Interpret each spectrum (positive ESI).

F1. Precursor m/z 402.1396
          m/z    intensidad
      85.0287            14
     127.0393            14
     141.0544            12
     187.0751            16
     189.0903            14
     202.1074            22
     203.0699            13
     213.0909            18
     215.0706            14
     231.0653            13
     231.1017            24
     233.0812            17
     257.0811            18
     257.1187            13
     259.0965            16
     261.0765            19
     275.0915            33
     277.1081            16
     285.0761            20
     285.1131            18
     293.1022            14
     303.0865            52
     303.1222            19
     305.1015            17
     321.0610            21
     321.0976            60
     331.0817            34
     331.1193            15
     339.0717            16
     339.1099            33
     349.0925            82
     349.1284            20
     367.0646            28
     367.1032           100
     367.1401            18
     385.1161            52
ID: The ion is C17H24NO10+. Eluted at 1.4 min.
Annotated peaks: 85.0287: C4H5O2+ | 127.0393: C6H7O3+ | 141.0544: C7H9O3+ | 187.0751: C12H11O2+ | 189.0903: C12H13O2+ | 202.1074: C9H16NO4+ | 203.0699: C12H11O3+ (C5H13NO7 lost) | 213.0909: C14H13O2+ (C3H11NO8 lost) | 215.0706: C13H11O3+ (C4H13NO7 lost) | 231.1017: C14H15O3+ (C3H9NO7 lost) | 233.0812: C13H13O4+ (C4H11NO6 lost) | 257.0811: C15H13O4+ (C2H11NO6 lost) | 259.0965: C15H15O4+ (C2H9NO6 lost) | 261.0765: C14H13O5+ (C3H11NO5 lost) | 275.0915: C15H15O5+ (C2H9NO5 lost) | 277.1081: C15H17O5+ (C2H7NO5 lost) | 285.0761: C16H13O5+ (CH11NO5 lost) | 293.1022: C15H17O6+ (C2H7NO4 lost) | 303.0865: C16H15O6+ (CH9NO4 lost) | 305.1015: C16H17O6+ (CH7NO4 lost) | 321.0610: C15H13O8+ (C2H11NO2 lost) | 321.0976: C16H17O7+ (CH7NO3 lost) | 331.0817: C17H15O7+ (H9NO3 lost) | 339.0717: C15H15O9+ (C2H9NO lost) | 349.0925: C17H17O8+ (2 H2O + NH3 lost) | 367.1032: C17H19O9+ (H2O + NH3 lost)

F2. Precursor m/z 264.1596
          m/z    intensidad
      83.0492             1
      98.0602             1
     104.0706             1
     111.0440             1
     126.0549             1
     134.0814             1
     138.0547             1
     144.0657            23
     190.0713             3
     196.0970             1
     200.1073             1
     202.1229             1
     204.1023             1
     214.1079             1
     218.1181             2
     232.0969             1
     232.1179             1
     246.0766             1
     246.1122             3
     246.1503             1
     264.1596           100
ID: The ion is C15H22NO3+. Eluted at 1.2 min.
Annotated peaks: 83.0492: C5H7O+ (C10H15NO2 lost) | 111.0440: C6H7O2+ (C9H15NO lost) | 144.0657: C6H10NO3+ (C9H12 lost) | 196.0970: C10H14NO3+ (C5H8 lost) | 202.1229: C13H16NO+ (C2H6O2 lost) | 204.1023: C12H14NO2+ (C3H8O lost) | 218.1181: C13H16NO2+ (C2H6O lost) | 264.1596: C15H22NO3+ (precursor)

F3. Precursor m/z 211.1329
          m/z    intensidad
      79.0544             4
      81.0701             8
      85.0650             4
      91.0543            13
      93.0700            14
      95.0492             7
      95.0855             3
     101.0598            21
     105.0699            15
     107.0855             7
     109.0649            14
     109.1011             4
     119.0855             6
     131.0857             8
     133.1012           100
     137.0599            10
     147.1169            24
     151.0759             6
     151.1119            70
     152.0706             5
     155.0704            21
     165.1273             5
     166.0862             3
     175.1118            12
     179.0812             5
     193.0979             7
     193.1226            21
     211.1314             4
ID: [M+H]+, C12H18O3, CCC=CCC1C(=O)CCC1CC(=O)O, Jasmonic acid [level 2]. Class: Lipids and lipid-like molecules / Fatty Acyls. Eluted at 1.1 min.
Annotated peaks: 79.0544: C6H7+ (C6H12O3 lost) | 81.0701: C6H9+ (C6H10O3 lost) | 85.0650: C5H9O+ (C7H10O2 lost) | 91.0543: C7H7+ (C5H12O3 lost) | 93.0700: C7H9+ (C5H10O3 lost) | 95.0492: C6H7O+ (C6H12O2 lost) | 95.0855: C7H11+ (C5H8O3 lost) | 105.0699: C8H9+ (C4H10O3 lost) | 107.0855: C8H11+ (C4H8O3 lost) | 109.0649: C7H9O+ (C5H10O2 lost) | 109.1011: C8H13+ (C4H6O3 lost) | 119.0855: C9H11+ (C3H8O3 lost) | 131.0857: C10H11+ (C2H8O3 lost) | 133.1012: C10H13+ (C2H6O3 lost) | 137.0599: C8H9O2+ (C4H10O lost) | 147.1169: C11H15+ (CH2O2 + H2O lost) | 151.0759: C9H11O2+ (C3H8O lost) | 151.1119: C10H15O+ from *C1CCC(=O)C1CC=CCC | 155.0704: C8H11O3+ from *CC1C(=O)CCC1CC(=O)O | 165.1273: C11H17O+ (CH2O2 lost) | 175.1118: C12H15O+ (2 H2O lost) | 193.1226: C12H17O2+ (H2O lost) | 211.1314: C12H19O3+ (precursor)

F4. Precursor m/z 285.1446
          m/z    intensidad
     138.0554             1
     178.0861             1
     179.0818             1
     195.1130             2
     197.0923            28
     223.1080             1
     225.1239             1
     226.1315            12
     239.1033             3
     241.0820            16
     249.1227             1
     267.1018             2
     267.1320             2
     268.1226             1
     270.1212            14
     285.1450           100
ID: Level 2: Palythene | C13H20N2O5 | [M+H]+ | CC=CNC1=C(OC)C(=NCC(=O)O)CC(O)(CO)C1 The isomer CCC=NC1=C(OC)C(=NCC(=O)O)CC(O)(CO)C1 fits about as well. Class: Carboxylic acids and derivatives. Eluted at 1.1 min.
Annotated peaks: 138.0554: C7H8NO2+ (C6H13NO3 lost) | 178.0861: C10H12NO2+ (C3H9NO3 lost) | 179.0818: C9H11N2O2+ (C4H10O3 lost) | 195.1130: C10H15N2O2+ (C3H6O3 lost) | 197.0923: C9H13N2O3+ (C4H8O2 lost) | 226.1315: C11H18N2O3+• | 239.1033: C11H15N2O4+ (C2H6O lost) | 241.0820: C10H13N2O5+ (C3H8 lost) | 270.1212: C12H18N2O5+• | 285.1450: C13H21N2O5+ (precursor)

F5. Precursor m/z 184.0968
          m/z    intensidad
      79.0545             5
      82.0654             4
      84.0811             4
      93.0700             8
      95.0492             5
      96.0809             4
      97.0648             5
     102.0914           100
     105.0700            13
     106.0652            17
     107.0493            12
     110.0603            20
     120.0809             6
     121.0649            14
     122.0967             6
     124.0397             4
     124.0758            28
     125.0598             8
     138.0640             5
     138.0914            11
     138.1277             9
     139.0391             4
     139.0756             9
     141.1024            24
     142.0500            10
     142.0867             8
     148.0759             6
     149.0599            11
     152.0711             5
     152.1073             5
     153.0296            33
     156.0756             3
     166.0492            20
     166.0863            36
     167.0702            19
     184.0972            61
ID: The ion is C9H14NO3+. Eluted at 1.7 min.
Annotated peaks: 79.0545: C6H7+ (C3H7NO3 lost) | 84.0811: C5H10N+ (C4H4O3 lost) | 93.0700: C7H9+ (C2H5NO3 lost) | 95.0492: C6H7O+ (C3H7NO2 lost) | 96.0809: C6H10N+ (C3H4O3 lost) | 97.0648: C6H9O+ (C3H5NO2 lost) | 102.0914: C5H12NO+ (C4H2O2 lost) | 105.0700: C8H9+ (CH5NO3 lost) | 106.0652: C7H8N+ (C2H6O3 lost) | 107.0493: C7H7O+ (C2H7NO2 lost) | 110.0603: C6H8NO+ (C3H6O2 lost) | 120.0809: C8H10N+ (CH2O2 + H2O lost) | 121.0649: C8H9O+ (CH5NO2 lost) | 122.0967: C8H12N+ (CH2O3 lost) | 124.0397: C6H6NO2+ (C3H8O lost) | 124.0758: C7H10NO+ (C2H4O2 lost) | 125.0598: C7H9O2+ (C2H5NO lost) | 138.0914: C8H12NO+ (CH2O2 lost) | 139.0756: C8H11O2+ (CH3NO lost) | 142.0500: C6H8NO3+ (C3H6 lost) | 142.0867: C7H12NO2+ (C2H2O lost) | 148.0759: C9H10NO+ (2 H2O lost) | 149.0599: C9H9O2+ (H2O + NH3 lost) | 152.0711: C8H10NO2+ (CH4O lost) | 166.0863: C9H12NO2+ (H2O lost) | 167.0702: C9H11O3+ (NH3 lost) | 184.0972: C9H14NO3+ (precursor)
Possible structures for C9H10O3 [M+NH4]+ (probability): 0.16 3-(4-hydroxyphenyl)propionic acid, O=C(O)CCc1ccc(O)cc1 | 0.04 O=C(O)CC(O)c1ccccc1 | 0.80 other

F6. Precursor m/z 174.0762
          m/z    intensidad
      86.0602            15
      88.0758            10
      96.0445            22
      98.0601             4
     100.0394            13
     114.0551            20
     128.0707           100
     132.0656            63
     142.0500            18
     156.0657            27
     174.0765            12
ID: Ion C7H12NO4+, likely [M+H]+ of C7H11NO4; structure open. Likely class: Carboxylic acids and derivatives. Eluted at 1.7 min.
Annotated peaks: 86.0602: C4H8NO+ (C3H4O3 lost) | 88.0758: C4H10NO+ (C3H2O3 lost) | 96.0445: C5H6NO+ (C2H6O3 lost) | 98.0601: C5H8NO+ (C2H4O3 lost) | 100.0394: C4H6NO2+ (C3H6O2 lost) | 114.0551: C5H8NO2+ (C2H4O2 lost) | 128.0707: C6H10NO2+ (CH2O2 lost) | 132.0656: C5H10NO3+ (C2H2O lost) | 142.0500: C6H8NO3+ (CH4O lost) | 156.0657: C7H10NO3+ (H2O lost) | 174.0765: C7H12NO4+ (precursor)

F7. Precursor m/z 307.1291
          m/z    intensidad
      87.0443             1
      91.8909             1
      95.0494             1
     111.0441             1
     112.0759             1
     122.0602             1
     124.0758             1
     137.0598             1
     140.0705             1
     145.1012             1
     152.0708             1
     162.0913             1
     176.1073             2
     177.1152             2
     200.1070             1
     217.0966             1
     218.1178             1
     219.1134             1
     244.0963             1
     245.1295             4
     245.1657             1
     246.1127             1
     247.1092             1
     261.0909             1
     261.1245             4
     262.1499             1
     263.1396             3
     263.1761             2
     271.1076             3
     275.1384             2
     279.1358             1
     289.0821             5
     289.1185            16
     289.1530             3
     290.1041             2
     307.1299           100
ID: The ion is C15H19N2O5+. Eluted at 1.3 min.
Annotated peaks: 87.0443: C4H7O2+ | 95.0494: C6H7O+ | 111.0441: C6H7O2+ (C9H12N2O3 lost) | 112.0759: C6H10NO+ (C9H9NO4 lost) | 122.0602: C7H8NO+ (C8H11NO4 lost) | 124.0758: C7H10NO+ (C8H9NO4 lost) | 137.0598: C8H9O2+ (C7H10N2O3 lost) | 140.0705: C7H10NO2+ (C8H9NO3 lost) | 145.1012: C11H13+ (C4H6N2O5 lost) | 152.0708: C8H10NO2+ (C7H9NO3 lost) | 162.0913: C10H12NO+ (C5H7NO4 lost) | 176.1073: C11H14NO+ (C4H5NO4 lost) | 200.1070: C13H14NO+ (C2H5NO4 lost) | 217.0966: C12H13N2O2+ (C3H6O3 lost) | 218.1178: C13H16NO2+ (C2H3NO3 lost) | 219.1134: C12H15N2O2+ (C3H4O3 lost) | 244.0963: C14H14NO3+ (CH5NO2 lost) | 245.1295: C14H17N2O2+ (CH2O3 lost) | 246.1127: C14H16NO3+ (CH3NO2 lost) | 261.1245: C14H17N2O3+ (CH2O2 lost) | 263.1396: C14H19N2O3+ (CO2 lost) | 271.1076: C15H15N2O3+ (2 H2O lost) | 289.1185: C15H17N2O4+ (H2O lost) | 307.1299: C15H19N2O5+ (precursor)

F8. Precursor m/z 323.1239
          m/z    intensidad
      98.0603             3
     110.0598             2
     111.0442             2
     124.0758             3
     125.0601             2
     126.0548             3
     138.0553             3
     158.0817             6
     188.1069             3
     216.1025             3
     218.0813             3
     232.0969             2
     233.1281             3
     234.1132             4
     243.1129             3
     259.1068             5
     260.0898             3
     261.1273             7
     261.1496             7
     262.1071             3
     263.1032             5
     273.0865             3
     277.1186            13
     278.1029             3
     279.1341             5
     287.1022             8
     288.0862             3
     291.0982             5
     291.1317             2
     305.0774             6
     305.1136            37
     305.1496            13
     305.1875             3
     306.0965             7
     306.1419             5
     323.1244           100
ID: The ion is C15H19N2O6+. Eluted at 1.7 min.
Annotated peaks: 98.0603: C5H8NO+ | 110.0598: C6H8NO+ | 111.0442: C6H7O2+ | 124.0758: C7H10NO+ (C8H9NO5 lost) | 125.0601: C7H9O2+ (C8H10N2O4 lost) | 126.0548: C6H8NO2+ (C9H11NO4 lost) | 138.0553: C7H8NO2+ (C8H11NO4 lost) | 158.0817: C7H12NO3+ (C8H7NO3 lost) | 188.1069: C12H14NO+ (C3H5NO5 lost) | 216.1025: C13H14NO2+ (C2H5NO4 lost) | 218.0813: C12H12NO3+ (C3H7NO3 lost) | 232.0969: C13H14NO3+ (C2H5NO3 lost) | 233.1281: C13H17N2O2+ (C2H2O4 lost) | 234.1132: C13H16NO3+ (C2H3NO3 lost) | 243.1129: C14H15N2O2+ (CH4O4 lost) | 262.1071: C14H16NO4+ (CH3NO2 lost) | 263.1032: C13H15N2O4+ (C2H4O2 lost) | 273.0865: C14H13N2O4+ (CH6O2 lost) | 277.1186: C14H17N2O4+ (CH2O2 lost) | 278.1029: C14H16NO5+ (CH3NO lost) | 279.1341: C14H19N2O4+ (CO2 lost) | 287.1022: C15H15N2O4+ (2 H2O lost) | 288.0862: C15H14NO5+ (H2O + NH3 lost) | 291.0982: C14H15N2O5+ (CH4O lost) | 305.1136: C15H17N2O5+ (H2O lost) | 323.1244: C15H19N2O6+ (precursor)

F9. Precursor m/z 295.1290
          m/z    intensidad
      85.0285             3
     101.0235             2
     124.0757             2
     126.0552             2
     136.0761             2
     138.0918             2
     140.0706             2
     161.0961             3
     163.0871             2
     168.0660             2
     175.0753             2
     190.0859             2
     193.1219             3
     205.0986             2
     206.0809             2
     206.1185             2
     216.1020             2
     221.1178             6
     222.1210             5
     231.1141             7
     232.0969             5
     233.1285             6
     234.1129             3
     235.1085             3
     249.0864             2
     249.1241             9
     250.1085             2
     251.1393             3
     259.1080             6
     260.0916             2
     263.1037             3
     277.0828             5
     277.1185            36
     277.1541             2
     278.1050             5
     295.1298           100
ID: The ion is C14H19N2O5+. Eluted at 1.5 min.
Annotated peaks: 85.0285: C4H5O2+ | 101.0235: C4H5O3+ (C10H14N2O2 lost) | 124.0757: C7H10NO+ (C7H9NO4 lost) | 126.0552: C6H8NO2+ (C8H11NO3 lost) | 136.0761: C8H10NO+ (C6H9NO4 lost) | 138.0918: C8H12NO+ (C6H7NO4 lost) | 140.0706: C7H10NO2+ (C7H9NO3 lost) | 161.0961: C11H13O+ (C3H6N2O4 lost) | 163.0871: C9H11N2O+ (C5H8O4 lost) | 168.0660: C8H10NO3+ (C6H9NO2 lost) | 175.0753: C11H11O2+ (C3H8N2O3 lost) | 190.0859: C11H12NO2+ (C3H7NO3 lost) | 193.1219: C12H17O2+ (C2H2N2O3 lost) | 206.0809: C11H12NO3+ (C3H7NO2 lost) | 206.1185: C12H16NO2+ (C2H3NO3 lost) | 216.1020: C13H14NO2+ (CH5NO3 lost) | 221.1178: C13H17O3+ (CH2N2O2 lost) | 232.0969: C13H14NO3+ (CH5NO2 lost) | 233.1285: C13H17N2O2+ (CH2O3 lost) | 234.1129: C13H16NO3+ (CH3NO2 lost) | 235.1085: C12H15N2O3+ (C2H4O2 lost) | 249.0864: C12H13N2O4+ (C2H6O lost) | 249.1241: C13H17N2O3+ (CH2O2 lost) | 250.1085: C13H16NO4+ (CH3NO lost) | 251.1393: C13H19N2O3+ (CO2 lost) | 259.1080: C14H15N2O3+ (2 H2O lost) | 260.0916: C14H14NO4+ (H2O + NH3 lost) | 263.1037: C13H15N2O4+ (CH4O lost) | 277.1185: C14H17N2O4+ (H2O lost) | 295.1298: C14H19N2O5+ (precursor)

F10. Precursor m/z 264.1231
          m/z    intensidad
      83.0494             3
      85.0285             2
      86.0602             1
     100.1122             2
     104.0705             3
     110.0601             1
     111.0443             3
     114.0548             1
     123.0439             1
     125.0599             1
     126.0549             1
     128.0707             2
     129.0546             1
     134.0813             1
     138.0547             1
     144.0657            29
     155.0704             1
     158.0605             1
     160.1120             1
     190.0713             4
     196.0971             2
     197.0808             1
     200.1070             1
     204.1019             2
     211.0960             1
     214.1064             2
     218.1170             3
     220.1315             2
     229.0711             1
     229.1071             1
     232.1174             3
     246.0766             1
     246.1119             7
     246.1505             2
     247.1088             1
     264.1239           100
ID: The ion is C14H18NO4+. Eluted at 1.1 min.
Annotated peaks: 83.0494: C5H7O+ (C9H11NO3 lost) | 85.0285: C4H5O2+ (C10H13NO2 lost) | 86.0602: C4H8NO+ (C10H10O3 lost) | 100.1122: C6H14N+ (C8H4O4 lost) | 104.0705: C4H10NO2+ (C10H8O2 lost) | 110.0601: C6H8NO+ (C8H10O3 lost) | 111.0443: C6H7O2+ (C8H11NO2 lost) | 114.0548: C5H8NO2+ (C9H10O2 lost) | 126.0549: C6H8NO2+ (C8H10O2 lost) | 128.0707: C6H10NO2+ (C8H8O2 lost) | 129.0546: C6H9O3+ (C8H9NO lost) | 134.0813: C5H12NO3+ (C9H6O lost) | 144.0657: C6H10NO3+ (C8H8O lost) | 155.0704: C8H11O3+ (C6H7NO lost) | 158.0605: C10H8NO+ (C4H10O3 lost) | 196.0971: C10H14NO3+ (C4H4O lost) | 197.0808: C10H13O4+ (C4H5N lost) | 204.1019: C12H14NO2+ (C2H4O2 lost) | 218.1170: C13H16NO2+ (CH2O2 lost) | 246.1119: C14H16NO3+ (H2O lost) | 264.1239: C14H18NO4+ (precursor)

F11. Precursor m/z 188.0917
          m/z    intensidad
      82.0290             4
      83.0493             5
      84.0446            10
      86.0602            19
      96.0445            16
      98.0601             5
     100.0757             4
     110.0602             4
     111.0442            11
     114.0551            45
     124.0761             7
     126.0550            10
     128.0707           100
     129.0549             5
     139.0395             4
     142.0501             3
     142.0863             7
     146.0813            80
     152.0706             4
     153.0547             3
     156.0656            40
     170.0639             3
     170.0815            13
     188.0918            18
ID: The ion is C8H14NO4+. Likely class: Organooxygen compounds. Eluted at 1.6 min.
Annotated peaks: 83.0493: C5H7O+ (C3H7NO3 lost) | 84.0446: C4H6NO+ (C4H8O3 lost) | 86.0602: C4H8NO+ (C4H6O3 lost) | 96.0445: C5H6NO+ (C3H8O3 lost) | 98.0601: C5H8NO+ (C3H6O3 lost) | 110.0602: C6H8NO+ (C2H6O3 lost) | 111.0442: C6H7O2+ (C2H7NO2 lost) | 114.0551: C5H8NO2+ (C3H6O2 lost) | 124.0761: C7H10NO+ (CH2O2 + H2O lost) | 126.0550: C6H8NO2+ (C2H6O2 lost) | 128.0707: C6H10NO2+ (C2H4O2 lost) | 129.0549: C6H9O3+ (C2H5NO lost) | 142.0863: C7H12NO2+ (CH2O2 lost) | 146.0813: C6H12NO3+ (C2H2O lost) | 156.0656: C7H10NO3+ (CH4O lost) | 170.0815: C8H12NO3+ (H2O lost) | 188.0918: C8H14NO4+ (precursor)

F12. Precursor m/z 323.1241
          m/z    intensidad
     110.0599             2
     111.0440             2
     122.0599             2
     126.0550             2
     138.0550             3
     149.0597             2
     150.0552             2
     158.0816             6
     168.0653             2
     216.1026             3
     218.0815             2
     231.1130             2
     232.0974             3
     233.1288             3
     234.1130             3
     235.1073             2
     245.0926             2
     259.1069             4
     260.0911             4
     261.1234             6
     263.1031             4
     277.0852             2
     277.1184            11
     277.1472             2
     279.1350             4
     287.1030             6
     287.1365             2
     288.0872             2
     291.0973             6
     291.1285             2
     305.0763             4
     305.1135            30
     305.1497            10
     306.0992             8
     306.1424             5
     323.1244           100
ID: The ion is C15H19N2O6+. Eluted at 1.3 min.
Annotated peaks: 110.0599: C6H8NO+ | 111.0440: C6H7O2+ | 122.0599: C7H8NO+ | 126.0550: C6H8NO2+ (C9H11NO4 lost) | 138.0550: C7H8NO2+ (C8H11NO4 lost) | 149.0597: C9H9O2+ (C6H10N2O4 lost) | 150.0552: C8H8NO2+ (C7H11NO4 lost) | 158.0816: C7H12NO3+ (C8H7NO3 lost) | 168.0653: C8H10NO3+ (C7H9NO3 lost) | 216.1026: C13H14NO2+ (C2H5NO4 lost) | 218.0815: C12H12NO3+ (C3H7NO3 lost) | 231.1130: C13H15N2O2+ (C2H4O4 lost) | 232.0974: C13H14NO3+ (C2H5NO3 lost) | 233.1288: C13H17N2O2+ (C2H2O4 lost) | 234.1130: C13H16NO3+ (C2H3NO3 lost) | 235.1073: C12H15N2O3+ (C3H4O3 lost) | 245.0926: C13H13N2O3+ (C2H6O3 lost) | 260.0911: C14H14NO4+ (CH5NO2 lost) | 261.1234: C14H17N2O3+ (CH2O3 lost) | 263.1031: C13H15N2O4+ (C2H4O2 lost) | 277.1184: C14H17N2O4+ (CH2O2 lost) | 279.1350: C14H19N2O4+ (CO2 lost) | 287.1030: C15H15N2O4+ (2 H2O lost) | 288.0872: C15H14NO5+ (H2O + NH3 lost) | 291.0973: C14H15N2O5+ (CH4O lost) | 305.1135: C15H17N2O5+ (H2O lost) | 323.1244: C15H19N2O6+ (precursor)

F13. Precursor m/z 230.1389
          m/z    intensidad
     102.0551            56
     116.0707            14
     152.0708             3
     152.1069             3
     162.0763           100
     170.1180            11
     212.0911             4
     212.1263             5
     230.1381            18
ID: Ion C11H20NO4+, likely [M+H]+ of C11H19NO4; structure open. Likely class: Carboxylic acids and derivatives. Eluted at 1.6 min.
Annotated peaks: 102.0551: C4H8NO2+ (C7H12O2 lost) | 116.0707: C5H10NO2+ (C6H10O2 lost) | 162.0763: C6H12NO4+ (C5H8 lost) | 170.1180: C9H16NO2+ (C2H4O2 lost) | 230.1381: C11H20NO4+ (precursor)

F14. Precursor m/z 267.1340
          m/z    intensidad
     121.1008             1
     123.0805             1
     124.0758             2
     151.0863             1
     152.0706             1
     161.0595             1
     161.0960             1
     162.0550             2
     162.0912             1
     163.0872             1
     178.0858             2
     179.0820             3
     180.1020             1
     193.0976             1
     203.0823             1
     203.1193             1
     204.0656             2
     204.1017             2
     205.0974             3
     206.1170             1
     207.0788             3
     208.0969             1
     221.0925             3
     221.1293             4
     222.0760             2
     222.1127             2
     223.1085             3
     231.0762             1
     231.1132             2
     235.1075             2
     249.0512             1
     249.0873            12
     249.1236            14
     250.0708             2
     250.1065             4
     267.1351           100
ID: The ion is C13H19N2O4+. Eluted at 1.2 min.
Annotated peaks: 121.1008: C9H13+ (C4H6N2O4 lost) | 123.0805: C8H11O+ (C5H8N2O3 lost) | 124.0758: C7H10NO+ (C6H9NO3 lost) | 151.0863: C8H11N2O+ (C5H8O3 lost) | 152.0706: C8H10NO2+ (C5H9NO2 lost) | 161.0595: C10H9O2+ (C3H10N2O2 lost) | 161.0960: C11H13O+ (C2H6N2O3 lost) | 162.0550: C9H8NO2+ (C4H11NO2 lost) | 162.0912: C10H12NO+ (C3H7NO3 lost) | 163.0872: C9H11N2O+ (C4H8O3 lost) | 178.0858: C10H12NO2+ (C3H7NO2 lost) | 179.0820: C9H11N2O2+ (C4H8O2 lost) | 180.1020: C10H14NO2+ (C3H5NO2 lost) | 193.0976: C10H13N2O2+ (C3H6O2 lost) | 203.0823: C11H11N2O2+ (C2H8O2 lost) | 204.0656: C11H10NO3+ (C2H9NO lost) | 204.1017: C12H14NO2+ (CH5NO2 lost) | 205.0974: C11H13N2O2+ (C2H6O2 lost) | 206.1170: C12H16NO2+ (CH3NO2 lost) | 208.0969: C11H14NO3+ (C2H5NO lost) | 221.0925: C11H13N2O3+ (C2H6O lost) | 221.1293: C12H17N2O2+ (CH2O2 lost) | 222.0760: C11H12NO4+ (C2H7N lost) | 222.1127: C12H16NO3+ (CH3NO lost) | 223.1085: C11H15N2O3+ (C2H4O lost) | 231.1132: C13H15N2O2+ (2 H2O lost) | 235.1075: C12H15N2O3+ (CH4O lost) | 249.1236: C13H17N2O3+ (H2O lost) | 267.1351: C13H19N2O4+ (precursor)

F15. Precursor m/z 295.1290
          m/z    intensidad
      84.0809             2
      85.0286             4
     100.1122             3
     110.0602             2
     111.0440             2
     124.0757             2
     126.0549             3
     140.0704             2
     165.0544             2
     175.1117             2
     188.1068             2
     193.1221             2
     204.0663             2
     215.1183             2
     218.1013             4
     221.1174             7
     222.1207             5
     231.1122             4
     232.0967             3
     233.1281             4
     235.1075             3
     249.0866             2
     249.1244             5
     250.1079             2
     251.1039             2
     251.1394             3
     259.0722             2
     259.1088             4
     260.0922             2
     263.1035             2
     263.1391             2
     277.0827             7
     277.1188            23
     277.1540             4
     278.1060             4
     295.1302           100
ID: The ion is C14H19N2O5+. Eluted at 1.1 min.
Annotated peaks: 84.0809: C5H10N+ | 85.0286: C4H5O2+ | 100.1122: C6H14N+ (C8H5NO5 lost) | 110.0602: C6H8NO+ (C8H11NO4 lost) | 111.0440: C6H7O2+ (C8H12N2O3 lost) | 124.0757: C7H10NO+ (C7H9NO4 lost) | 126.0549: C6H8NO2+ (C8H11NO3 lost) | 140.0704: C7H10NO2+ (C7H9NO3 lost) | 165.0544: C9H9O3+ (C5H10N2O2 lost) | 175.1117: C12H15O+ (C2H4N2O4 lost) | 188.1068: C12H14NO+ (C2H5NO4 lost) | 193.1221: C12H17O2+ (C2H2N2O3 lost) | 204.0663: C11H10NO3+ (C3H9NO2 lost) | 215.1183: C13H15N2O+ (CH4O4 lost) | 221.1174: C13H17O3+ (CH2N2O2 lost) | 231.1122: C13H15N2O2+ (CH2O2 + H2O lost) | 232.0967: C13H14NO3+ (CH5NO2 lost) | 233.1281: C13H17N2O2+ (CH2O3 lost) | 235.1075: C12H15N2O3+ (C2H4O2 lost) | 249.0866: C12H13N2O4+ (C2H6O lost) | 249.1244: C13H17N2O3+ (CH2O2 lost) | 250.1079: C13H16NO4+ (CH3NO lost) | 251.1394: C13H19N2O3+ (CO2 lost) | 259.1088: C14H15N2O3+ (2 H2O lost) | 260.0922: C14H14NO4+ (H2O + NH3 lost) | 263.1035: C13H15N2O4+ (CH4O lost) | 277.1188: C14H17N2O4+ (H2O lost) | 295.1302: C14H19N2O5+ (precursor)

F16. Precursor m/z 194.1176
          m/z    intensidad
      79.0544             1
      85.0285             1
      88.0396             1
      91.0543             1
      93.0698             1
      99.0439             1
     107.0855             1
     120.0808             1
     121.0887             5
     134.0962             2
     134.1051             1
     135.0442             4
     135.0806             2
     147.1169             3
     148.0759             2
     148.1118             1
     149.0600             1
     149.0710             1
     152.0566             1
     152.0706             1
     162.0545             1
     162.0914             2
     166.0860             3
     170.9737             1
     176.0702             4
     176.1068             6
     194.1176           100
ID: The ion is C11H16NO2+. Eluted at 1.5 min.
Annotated peaks: 79.0544: C6H7+ (C5H9NO2 lost) | 85.0285: C4H5O2+ (C7H11N lost) | 88.0396: C3H6NO2+ (C8H10 lost) | 91.0543: C7H7+ (C4H9NO2 lost) | 93.0698: C7H9+ (C4H7NO2 lost) | 99.0439: C5H7O2+ (C6H9N lost) | 107.0855: C8H11+ (C3H5NO2 lost) | 120.0808: C8H10N+ (C3H6O2 lost) | 121.0887: C8H11N+• | 134.0962: C9H12N+ (C2H4O2 lost) | 135.0442: C8H7O2+ (C3H9N lost) | 135.0806: C9H11O+ (C2H5NO lost) | 148.0759: C9H10NO+ (C2H6O lost) | 148.1118: C10H14N+ (CH2O2 lost) | 149.0600: C9H9O2+ (C2H7N lost) | 152.0706: C8H10NO2+ (C3H6 lost) | 162.0914: C10H12NO+ (CH4O lost) | 166.0860: C9H12NO2+ (C2H4 lost) | 176.1068: C11H14NO+ (H2O lost) | 194.1176: C11H16NO2+ (precursor)

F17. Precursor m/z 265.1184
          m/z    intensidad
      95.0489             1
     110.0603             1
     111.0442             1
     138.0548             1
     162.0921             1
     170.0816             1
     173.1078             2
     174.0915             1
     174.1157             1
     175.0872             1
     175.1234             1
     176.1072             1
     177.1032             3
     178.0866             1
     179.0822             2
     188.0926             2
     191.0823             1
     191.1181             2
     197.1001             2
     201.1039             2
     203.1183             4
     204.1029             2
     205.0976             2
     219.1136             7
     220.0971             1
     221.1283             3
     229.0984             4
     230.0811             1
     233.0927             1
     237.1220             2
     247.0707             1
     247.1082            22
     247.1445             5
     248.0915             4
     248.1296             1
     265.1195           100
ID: The ion is C13H17N2O4+. Eluted at 1.7 min.
Annotated peaks: 95.0489: C6H7O+ (C7H10N2O3 lost) | 110.0603: C6H8NO+ (C7H9NO3 lost) | 111.0442: C6H7O2+ (C7H10N2O2 lost) | 138.0548: C7H8NO2+ (C6H9NO2 lost) | 162.0921: C10H12NO+ (C3H5NO3 lost) | 170.0816: C8H12NO3+ (C5H5NO lost) | 173.1078: C11H13N2+ (C2H4O4 lost) | 174.0915: C11H12NO+ (C2H5NO3 lost) | 175.0872: C10H11N2O+ (C3H6O3 lost) | 175.1234: C11H15N2+ (C2H2O4 lost) | 176.1072: C11H14NO+ (C2H3NO3 lost) | 177.1032: C10H13N2O+ (C3H4O3 lost) | 178.0866: C10H12NO2+ (C3H5NO2 lost) | 179.0822: C9H11N2O2+ (C4H6O2 lost) | 188.0926: C8H14NO4+ (C5H3N lost) | 191.0823: C10H11N2O2+ (C3H6O2 lost) | 191.1181: C11H15N2O+ (C2H2O3 lost) | 203.1183: C12H15N2O+ (CH2O3 lost) | 204.1029: C12H14NO2+ (CH3NO2 lost) | 205.0976: C11H13N2O2+ (C2H4O2 lost) | 219.1136: C12H15N2O2+ (CH2O2 lost) | 220.0971: C12H14NO3+ (CH3NO lost) | 221.1283: C12H17N2O2+ (CO2 lost) | 230.0811: C13H12NO3+ (H2O + NH3 lost) | 233.0927: C12H13N2O3+ (CH4O lost) | 247.1082: C13H15N2O3+ (H2O lost) | 248.0915: C13H14NO4+ (NH3 lost) | 265.1195: C13H17N2O4+ (precursor)

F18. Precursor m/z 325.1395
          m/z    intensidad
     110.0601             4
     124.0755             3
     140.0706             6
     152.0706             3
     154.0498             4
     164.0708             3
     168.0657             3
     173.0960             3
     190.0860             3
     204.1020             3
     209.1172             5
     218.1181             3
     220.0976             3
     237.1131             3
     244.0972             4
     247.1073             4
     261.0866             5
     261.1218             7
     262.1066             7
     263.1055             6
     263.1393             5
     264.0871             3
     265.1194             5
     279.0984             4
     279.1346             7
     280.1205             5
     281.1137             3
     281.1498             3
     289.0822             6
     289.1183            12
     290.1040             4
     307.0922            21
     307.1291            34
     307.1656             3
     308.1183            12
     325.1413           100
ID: The ion is C15H21N2O6+. Eluted at 1.5 min.
Annotated peaks: 110.0601: C6H8NO+ | 124.0755: C7H10NO+ | 140.0706: C7H10NO2+ (C8H11NO4 lost) | 152.0706: C8H10NO2+ (C7H11NO4 lost) | 154.0498: C7H8NO3+ (C8H13NO3 lost) | 164.0708: C9H10NO2+ (C6H11NO4 lost) | 168.0657: C8H10NO3+ (C7H11NO3 lost) | 173.0960: C12H13O+ (C3H8N2O5 lost) | 190.0860: C11H12NO2+ (C4H9NO4 lost) | 204.1020: C12H14NO2+ (C3H7NO4 lost) | 209.1172: C12H17O3+ (C3H4N2O3 lost) | 218.1181: C13H16NO2+ (C2H5NO4 lost) | 220.0976: C12H14NO3+ (C3H7NO3 lost) | 237.1131: C13H17O4+ (C2H4N2O2 lost) | 244.0972: C14H14NO3+ (CH7NO3 lost) | 247.1073: C13H15N2O3+ (C2H6O3 lost) | 261.0866: C13H13N2O4+ (C2H8O2 lost) | 263.1393: C14H19N2O3+ (CH2O3 lost) | 264.0871: C13H14NO5+ (C2H7NO lost) | 265.1194: C13H17N2O4+ (C2H4O2 lost) | 279.0984: C13H15N2O5+ (C2H6O lost) | 279.1346: C14H19N2O4+ (CH2O2 lost) | 281.1137: C13H17N2O5+ (C2H4O lost) | 281.1498: C14H21N2O4+ (CO2 lost) | 289.1183: C15H17N2O4+ (2 H2O lost) | 307.1291: C15H19N2O5+ (H2O lost) | 325.1413: C15H21N2O6+ (precursor)

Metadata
Source given for the study: Ocean Environmental Samples
MS platform: Q Exactive
Sample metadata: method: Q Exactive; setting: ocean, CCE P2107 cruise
Project: 220420 CCEP2107JA EnvMetabOrbi
Keywords: Ocean
Accession: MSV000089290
